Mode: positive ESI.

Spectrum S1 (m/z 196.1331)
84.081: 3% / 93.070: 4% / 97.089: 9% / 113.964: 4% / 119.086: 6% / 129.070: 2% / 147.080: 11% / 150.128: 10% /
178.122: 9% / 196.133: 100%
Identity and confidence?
Ion formula C11H18NO2+; adduct and structure open. Retention 1.6 min.
Peaks:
84.081 = C5H10N+
93.070 = C7H9+
119.086 = C9H11+
129.070 = C10H9+
147.080 = C10H11O+
150.128 = C10H16N+
178.122 = C11H16NO+
196.133 = C11H18NO2+ (precursor)

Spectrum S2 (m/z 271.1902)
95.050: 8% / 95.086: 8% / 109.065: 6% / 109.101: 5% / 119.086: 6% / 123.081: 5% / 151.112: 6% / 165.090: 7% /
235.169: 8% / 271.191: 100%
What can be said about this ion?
C15H27O4+; most likely C15H26O4 as [M+H]+. No structure assigned. Retention 1.7 min.
Peaks:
95.050 = C6H7O+
95.086 = C7H11+
109.065 = C7H9O+
109.101 = C8H13+
119.086 = C9H11+
151.112 = C10H15O+
235.169 = C15H23O2+
271.191 = C15H27O4+ (precursor)

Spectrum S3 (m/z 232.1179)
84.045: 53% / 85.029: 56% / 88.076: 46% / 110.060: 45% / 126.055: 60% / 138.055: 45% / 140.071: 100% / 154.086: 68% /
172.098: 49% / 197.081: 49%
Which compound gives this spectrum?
Ion formula C10H18NO5+; adduct and structure open. Retention 1.9 min.
Peaks:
84.045 = C4H6NO+
85.029 = C4H5O2+
88.076 = C4H10NO+
110.060 = C6H8NO+
126.055 = C6H8NO2+
138.055 = C7H8NO2+
140.071 = C7H10NO2+
154.086 = C8H12NO2+
172.098 = C8H14NO3+
197.081 = C10H13O4+

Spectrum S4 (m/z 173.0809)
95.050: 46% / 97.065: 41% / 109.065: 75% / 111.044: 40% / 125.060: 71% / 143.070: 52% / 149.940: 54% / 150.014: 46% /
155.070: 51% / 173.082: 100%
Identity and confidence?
Ion formula C8H13O4+; adduct and structure open. Retention 2.4 min.
Peaks:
95.050 = C6H7O+
97.065 = C6H9O+
109.065 = C7H9O+
111.044 = C6H7O2+
125.060 = C7H9O2+
143.070 = C7H11O3+
155.070 = C8H11O3+
173.082 = C8H13O4+ (precursor)

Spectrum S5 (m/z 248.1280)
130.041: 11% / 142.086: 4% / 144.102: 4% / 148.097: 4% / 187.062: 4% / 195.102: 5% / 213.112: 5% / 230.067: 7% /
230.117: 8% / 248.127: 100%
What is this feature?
Ion formula C14H18NO3+; adduct and structure open. Retention 2.4 min.
Peaks:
130.041 = C9H6O+•
142.086 = C7H12NO2+
144.102 = C7H14NO2+
148.097 = C6H14NO3+
195.102 = C11H15O3+
230.117 = C14H16NO2+
248.127 = C14H18NO3+ (precursor)

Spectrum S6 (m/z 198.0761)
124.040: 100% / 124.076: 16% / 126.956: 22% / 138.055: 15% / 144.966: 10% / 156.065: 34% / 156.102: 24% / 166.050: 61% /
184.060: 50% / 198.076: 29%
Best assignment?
Ion formula C9H12NO4+; adduct and structure open. Retention 2.6 min.
Peaks:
124.040 = C6H6NO2+
124.076 = C7H10NO+
138.055 = C7H8NO2+
156.065 = C7H10NO3+
166.050 = C8H8NO3+
184.060 = C8H10NO4+
198.076 = C9H12NO4+ (precursor)

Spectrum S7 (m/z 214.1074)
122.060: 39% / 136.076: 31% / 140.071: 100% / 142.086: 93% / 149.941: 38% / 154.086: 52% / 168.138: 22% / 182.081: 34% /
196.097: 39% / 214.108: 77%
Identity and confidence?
C10H16NO4+; most likely C10H15NO4 as [M+H]+. No structure assigned. Retention 2.7 min.
Peaks:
122.060 = C7H8NO+
136.076 = C8H10NO+
140.071 = C7H10NO2+
142.086 = C7H12NO2+
154.086 = C8H12NO2+
182.081 = C9H12NO3+
196.097 = C10H14NO3+
214.108 = C10H16NO4+ (precursor)

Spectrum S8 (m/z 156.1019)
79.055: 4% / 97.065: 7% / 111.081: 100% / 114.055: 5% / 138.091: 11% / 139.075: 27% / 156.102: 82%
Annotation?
Ion formula C8H14NO2+; adduct and structure open. Retention 3.0 min.
Peaks:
97.065 = C6H9O+
111.081 = C7H11O+
114.055 = C5H8NO2+
138.091 = C8H12NO+
139.075 = C8H11O2+
156.102 = C8H14NO2+ (precursor)

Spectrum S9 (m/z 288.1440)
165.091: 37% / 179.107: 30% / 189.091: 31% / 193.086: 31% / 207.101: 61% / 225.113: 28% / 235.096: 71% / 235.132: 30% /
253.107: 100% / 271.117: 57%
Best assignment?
Ion formula C13H22NO6+; adduct and structure open. Retention 3.1 min.
Peaks:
165.091 = C10H13O2+
179.107 = C11H15O2+
189.091 = C12H13O2+
193.086 = C11H13O3+
207.101 = C12H15O3+
225.113 = C12H17O4+
235.096 = C13H15O4+
253.107 = C13H17O5+
271.117 = C13H19O6+

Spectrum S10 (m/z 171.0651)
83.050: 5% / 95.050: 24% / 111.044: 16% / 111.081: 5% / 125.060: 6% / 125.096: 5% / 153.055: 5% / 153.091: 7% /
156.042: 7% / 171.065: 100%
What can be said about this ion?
C8H11O4+; most likely C8H10O4 as [M+H]+. No structure assigned. Retention 3.1 min.
Peaks:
83.050 = C5H7O+
95.050 = C6H7O+
111.044 = C6H7O2+
125.060 = C7H9O2+
153.055 = C8H9O3+
156.042 = C7H8O4+•
171.065 = C8H11O4+ (precursor)

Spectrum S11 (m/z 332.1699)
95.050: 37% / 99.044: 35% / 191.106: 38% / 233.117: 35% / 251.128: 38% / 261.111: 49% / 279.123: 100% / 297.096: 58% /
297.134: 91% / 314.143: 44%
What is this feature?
C15H26NO7+; most likely C15H22O7 as [M+NH4]+. No structure assigned. Retention 3.1 min.
Peaks:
95.050 = C6H7O+
99.044 = C5H7O2+
191.106 = C12H15O2+
233.117 = C14H17O3+
251.128 = C14H19O4+
261.111 = C15H17O4+
279.123 = C15H19O5+
297.134 = C15H21O6+

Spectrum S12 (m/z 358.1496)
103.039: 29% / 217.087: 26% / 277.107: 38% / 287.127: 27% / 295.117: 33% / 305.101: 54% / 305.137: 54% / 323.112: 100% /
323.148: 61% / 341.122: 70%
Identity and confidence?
C16H24NO8+; most likely C16H20O8 as [M+NH4]+. No structure assigned. Retention 3.2 min.
Peaks:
103.039 = C4H7O3+
217.087 = C13H13O3+
277.107 = C15H17O5+
295.117 = C15H19O6+
305.101 = C16H17O6+
323.112 = C16H19O7+

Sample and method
Source given for the study: environmental samples
Mass spectrometer: Q Exactive
Preparation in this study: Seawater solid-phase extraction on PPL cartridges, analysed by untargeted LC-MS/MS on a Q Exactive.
Extract: PPL solid-phase extraction
Material: coastal sea water DOM
Dataset: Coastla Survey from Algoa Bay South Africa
